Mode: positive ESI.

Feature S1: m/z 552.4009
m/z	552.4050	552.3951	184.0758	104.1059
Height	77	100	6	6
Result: Composition C28H59NO7P+; not identified further. Likely class: Glycerophospholipids. RT 5.0 min.
Annotated peaks: m/z 552.4050 C28H59NO7P+ (precursor); m/z 184.0758 C12H10NO+; m/z 104.1059 C5H14NO+

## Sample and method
Organism or sample type: Homo sapiens
Preparation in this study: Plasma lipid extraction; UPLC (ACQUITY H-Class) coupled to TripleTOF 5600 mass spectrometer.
Run details: material: plasma; clinical group: healthy control
Data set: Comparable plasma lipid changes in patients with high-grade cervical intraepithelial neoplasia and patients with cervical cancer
Keywords: Cervical cancer, Lipid metabolism
